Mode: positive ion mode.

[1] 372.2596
strong (>30%): 89.0599 [C4H9O2+] 133.0861 [C6H13O3+] 327.2015 [C14H31O8+]
medium (5-30%): 177.1123 [C8H17O4+] 103.0391 [C4H7O3+] 239.1495 [C10H23O6+] 195.1232 [C8H19O5+] 337.1286 319.1178 355.1402 319.1543 87.0443 [C4H7O2+] 337.1639 291.1242 327.1579 283.1754 [C12H27O7+] 301.1438
weak (<5%): 221.1384 354.1434 99.0442 103.0755 131.0701 209.1377 301.1074 147.0654 273.1494 231.1013 279.1447 211.1519 245.1171 161.0961 277.1088 111.0440 124.0759 163.0760 273.1143
Interpretation: Likely formula C16H34O8 ([M+NH4]+, ion C16H38NO8+). Class: Organooxygen compounds. Observed at 185 s.
Structure candidates for C16H34O8 [M+NH4]+, most likely first: CCOCCOCCOCCOCCOCCOCCOCCO (0.20) | not listed (0.80)

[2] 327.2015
strong (>30%): 89.0599 [C4H9O2+] 133.0861 [C6H13O3+]
medium (5-30%): 327.2029 [precursor] 177.1126 [C8H17O4+] 310.1285
weak (<5%): 292.1200 87.0442 282.1324
Interpretation: Composition C14H31O8+; not identified further. Observed at 177 s.

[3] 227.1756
strong (>30%): 100.1122 [C6H14N+] 227.1756 [precursor] 209.1651 [C12H21N2O+]
weak (<5%): 83.0857
Interpretation: Composition C12H23N2O2+; not identified further. Observed at 175 s.

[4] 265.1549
strong (>30%): 265.1556 [precursor]
medium (5-30%): 247.1445 [C14H19N2O2+] 248.1288 [C14H18NO3+] 247.1084 220.1325 233.0934
weak (<5%): 206.1172 [C12H16NO2+] 233.1285 [C13H17N2O2+] 229.1357 202.1230 [C13H16NO+] 146.0601 [C9H8NO+] 164.1073 [C10H14NO+] 162.0916 [C10H12NO+] 128.0706 [C6H10NO2+] 220.0968 [C12H14NO3+] 124.0759 [C7H10NO+] 166.0865 [C9H12NO2+] 230.1174 [C14H16NO2+] 120.0812 [C8H10N+] 150.0912 [C9H12NO+] 204.1386 [C13H18NO+] 178.1232 [C11H16NO+] 176.1069 [C11H14NO+] 248.0924 192.1016 [C11H14NO2+] 138.0914 [C8H12NO+] 100.0758 [C5H10NO+] 174.0914 [C11H12NO+] 205.0991 110.0600 [C6H8NO+] 136.0762 [C8H10NO+] 215.1184 [C13H15N2O+] 219.1499 [C13H19N2O+] 219.1136 [C12H15N2O2+] 190.0861 [C11H12NO2+] 203.1546 [C13H19N2+]
Interpretation: Composition C14H21N2O3+; not identified further. Observed at 181 s.

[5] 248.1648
strong (>30%): 248.1643 [precursor]
weak (<5%): 230.1545 [C15H20NO+] 230.1173 202.1233 [C13H16NO+] 202.1585 [C14H20N+] 100.0756 [C5H10NO+] 192.1016 [C11H14NO2+] 188.0716 206.0559 160.1117 [C11H14N+] 190.1225 [C12H16NO+] 195.1014 188.1432 [C13H18N+]
Interpretation: Composition C15H22NO2+; not identified further. Observed at 171 s.

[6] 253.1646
strong (>30%): 89.0599 [C4H9O2+] 133.0858 [C6H13O3+]
medium (5-30%): 235.1452 177.1126 [C8H17O4+] 195.1232 [C8H19O5+] 133.0762 87.0443 [C4H7O2+]
weak (<5%): 235.1113 151.0970 [C6H15O4+] 175.0873 208.0966 221.1286 236.0927 236.1272 193.0985 221.0929 103.0755 124.0757 208.1335 128.0705 190.1228 147.1019 126.0549 137.0964
Interpretation: Likely formula C11H24O6 ([M+H]+, ion C11H25O6+). Class: Organooxygen compounds. Observed at 174 s.

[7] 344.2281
strong (>30%): 89.0598 [C4H9O2+] 133.0860 [C6H13O3+] 327.2016 [C14H31O8+]
medium (5-30%): 177.1122 [C8H17O4+]
weak (<5%): 239.1489 283.1752 221.1385 87.0442
Interpretation: [M+NH4]+ of C14H30O8: heptaethylene glycol, OCCOCCOCCOCCOCCOCCOCCO. Class: Organooxygen compounds. Observed at 182 s.
Structure candidates for C14H30O8 [M+NH4]+, most likely first: heptaethylene glycol, OCCOCCOCCOCCOCCOCCOCCO (0.96) | not listed (0.04)

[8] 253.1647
strong (>30%): 89.0598 [C4H9O2+] 133.0860 [C6H13O3+]
medium (5-30%): 235.1446 103.0754 [C5H11O2+]
weak (<5%): 87.0442 [C4H7O2+] 147.1017 [C7H15O3+] 151.0967 [C6H15O4+] 236.1281 221.1283 208.0971 208.1332 235.1129 236.0924 177.1134 124.0758
Interpretation: Likely formula C11H24O6 ([M+H]+, ion C11H25O6+). Class: Organooxygen compounds. Observed at 180 s.

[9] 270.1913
strong (>30%): 89.0598 [C4H9O2+] 133.0860 [C6H13O3+] 253.1647 [C11H25O6+]
medium (5-30%): 177.1123 [C8H17O4+] 147.1017 [C7H15O3+] 151.0966 [C6H15O4+] 103.0754 [C5H11O2+]
weak (<5%): 87.0442 191.1276 235.1541
Interpretation: Likely formula C11H24O6 ([M+NH4]+, ion C11H28NO6+). Observed at 179 s.
Structure candidates for C11H24O6 [M+NH4]+, most likely first: CC(CO)OCCOCCOCCOCCO (in silico) (0.10) | CC(O)COCCOCCOCCOCCO (0.10) | 2,5,8,11,14-Pentaoxahexadecan-16-ol, COCCOCCOCCOCCOCCO (0.07) | not listed (0.73)

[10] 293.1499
strong (>30%): 293.1508 [precursor]
medium (5-30%): 275.1391 [C15H19N2O3+] 276.1218 261.1237 [C14H17N2O3+] 248.1273
weak (<5%): 257.1286 [C15H17N2O2+] 233.1298 124.0758 [C7H10NO+] 275.1032 230.1184 [C14H16NO2+] 231.1493 [C14H19N2O+] 152.0703 [C8H10NO2+] 243.1134 [C14H15N2O2+] 275.1756 150.0912 [C9H12NO+] 247.1460 114.0914 [C6H12NO+] 258.1128 [C15H16NO3+] 201.1241 [C9H17N2O3+] 161.1077 [C10H13N2+] 136.0760 [C8H10NO+] 138.0551 [C7H8NO2+] 138.0916 [C8H12NO+] 231.1149 247.1104 187.1112 [C13H15O+] 188.1072 [C12H14NO+] 229.1336 [C14H17N2O+] 216.1021 [C13H14NO2+] 249.1604 [C14H21N2O2+] 219.1135 [C12H15N2O2+] 249.1229 [C13H17N2O3+] 204.1388 [C13H18NO+] 110.0601 [C6H8NO+] 202.1228 [C13H16NO+] 162.0916 [C10H12NO+]
Interpretation: Composition C15H21N2O4+; not identified further. Observed at 184 s.
Structure candidates for C15H20N2O4 [M+H]+, most likely first: Bripiodionen, CC(C)C1OC(=C2C(=O)C(CC(N)=O)N=C2O)C=CC1C (0.08) | Epiderstatin, CC1CC(C)C(O)=NC1=CC(=O)CC1CC(=O)N=C(O)C1 (0.04) | not listed (0.88)

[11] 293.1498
strong (>30%): 293.1506 [precursor]
medium (5-30%): 275.1392 [C15H19N2O3+] 276.1218 261.1232 [C14H17N2O3+]
weak (<5%): 248.1276 [C14H18NO3+] 124.0758 [C7H10NO+] 230.1180 [C14H16NO2+] 233.1298 247.1460 275.1037 275.1750 243.1136 [C14H15N2O2+] 150.0915 [C9H12NO+] 231.1491 [C14H19N2O+] 258.1122 [C15H16NO3+] 231.1147 138.0915 [C8H12NO+] 257.1300 232.1340 [C14H18NO2+] 136.0757 [C8H10NO+] 247.1104 152.0708 [C8H10NO2+] 188.1071 [C12H14NO+] 216.1237 [C10H18NO4+] 249.1604 [C14H21N2O2+] 122.0601 [C7H8NO+] 187.1114 [C13H15O+] 219.1138 [C12H15N2O2+] 113.0595 [C6H9O2+] 216.1017 [C13H14NO2+] 126.0912 [C7H12NO+] 232.0965 [C13H14NO3+] 234.1133 [C13H16NO3+] 202.1230 [C13H16NO+] 174.0911 [C11H12NO+] 95.0492 [C6H7O+]
Interpretation: Composition C15H21N2O4+; not identified further. Observed at 178 s.
Structure candidates for C15H20N2O4 [M+H]+, most likely first: Bripiodionen, CC(C)C1OC(=C2C(=O)C(CC(N)=O)N=C2O)C=CC1C (0.08) | Epiderstatin, CC1CC(C)C(O)=NC1=CC(=O)CC1CC(=O)N=C(O)C1 (0.04) | not listed (0.88)

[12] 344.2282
strong (>30%): 89.0598 [C4H9O2+] 133.0859 [C6H13O3+] 327.2015 [C14H31O8+]
medium (5-30%): 177.1122 [C8H17O4+]
weak (<5%): 239.1490 283.1752 87.0442 221.1384
Interpretation: [M+NH4]+ of C14H30O8: heptaethylene glycol, OCCOCCOCCOCCOCCOCCOCCO. Class: Organooxygen compounds. Observed at 176 s.
Structure candidates for C14H30O8 [M+NH4]+, most likely first: heptaethylene glycol, OCCOCCOCCOCCOCCOCCOCCO (0.96) | not listed (0.04)

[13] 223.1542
strong (>30%): 89.0599 [C4H9O2+]
medium (5-30%): 163.1119 205.1188 147.1017 [C7H15O3+] 103.0755 [C5H11O2+] 87.0442 [C4H7O2+]
weak (<5%): 81.0701 177.1269 107.0704 99.0806 143.1069 145.1012 149.0236 206.1140 205.0945
Interpretation: Likely formula C10H22O5 ([M+H]+, ion C10H23O5+). Observed at 185 s.
Structure candidates for C10H22O5 [M+H]+, most likely first: CC(O)COC(C)COCCOCCO (in silico) (0.08) | 2-[2-[2-(2-hydroxyethoxy)ethoxy]propoxy]propan-1-ol, CC(CO)OCC(C)OCCOCCO (0.05) | CC(O)COCC(C)OCCOCCO (in silico) (0.04) | not listed (0.83)

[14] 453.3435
strong (>30%): 227.1756 [C12H23N2O2+] 100.1121 [C6H14N+]
medium (5-30%): 209.1650 [C12H21N2O+]
Interpretation: Composition C24H45N4O4+; not identified further. Observed at 171 s.

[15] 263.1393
strong (>30%): 263.1399 [precursor]
medium (5-30%): 245.1290 [C14H17N2O2+] 116.0707 [C5H10NO2+] 120.0810 [C8H10N+] 231.1127 [C13H15N2O2+] 246.1128 [C14H16NO3+]
weak (<5%): 217.1355 218.1182 [C13H16NO2+] 87.0443 [C4H7O2+] 245.1653 203.1202 219.1494 [C13H19N2O+] 245.0941 235.1445 [C13H19N2O2+] 164.0720 217.1007 221.1294 [C12H17N2O2+] 202.1239 [C13H16NO+] 204.1023 [C12H14NO2+] 219.1140 [C12H15N2O2+] 201.1388 [C13H17N2+] 176.1070 [C11H14NO+] 122.0601 [C7H8NO+] 124.0759 [C7H10NO+] 200.1072 [C13H14NO+] 162.0911 [C10H12NO+] 190.1228 [C12H16NO+] 110.0602 [C6H8NO+] 227.1176 [C14H15N2O+] 174.0914 [C11H12NO+] 83.0495 [C5H7O+] 189.1022 [C11H13N2O+] 158.0815 [C7H12NO3+] 231.0766 228.1019 [C14H14NO2+] 136.0760 [C8H10NO+]
Interpretation: Composition C14H19N2O3+; not identified further. Observed at 183 s.

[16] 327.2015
strong (>30%): 89.0599 [C4H9O2+] 133.0861 [C6H13O3+]
medium (5-30%): 327.2035 [precursor] 177.1124 [C8H17O4+]
weak (<5%): 310.1283 87.0443 283.1756 292.1178 239.1498
Interpretation: Composition C14H31O8+; not identified further. Observed at 183 s.

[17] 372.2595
strong (>30%): 89.0598 [C4H9O2+] 133.0860 [C6H13O3+] 327.2014 [C14H31O8+]
medium (5-30%): 195.1236 [C8H19O5+] 177.1131 [C8H17O4+] 87.0442 [C4H7O2+] 239.1493 [C10H23O6+] 337.1287 172.0974 [C8H14NO3+] 355.1377 319.1223 103.0391 [C4H7O3+] 319.1539 237.1246 112.0757 337.1661 327.1576
weak (<5%): 283.1758 [C12H27O7+] 146.0815 301.1439 221.1374 245.1172 131.0704 273.1124 291.1216 151.0866 309.1384 229.1224 187.1113 99.0440 151.0967 209.1374 255.1383 273.1489 354.1451 171.1174
Interpretation: Likely formula C16H34O8 ([M+NH4]+, ion C16H38NO8+). Class: Organooxygen compounds. Observed at 179 s.
Structure candidates for C16H34O8 [M+NH4]+, most likely first: CCOCCOCCOCCOCCOCCOCCOCCO (0.20) | not listed (0.80)

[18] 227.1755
strong (>30%): 100.1121 [C6H14N+] 227.1753 [precursor] 209.1649 [C12H21N2O+]
weak (<5%): 83.0857 [C6H11+]
Interpretation: Composition C12H23N2O2+; not identified further. Observed at 181 s.

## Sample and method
Source given for the study: Ocean Environmental Samples
Acquired on: Q Exactive
This injection: method: Q Exactive
Title: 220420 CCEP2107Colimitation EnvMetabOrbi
Tags: Ocean
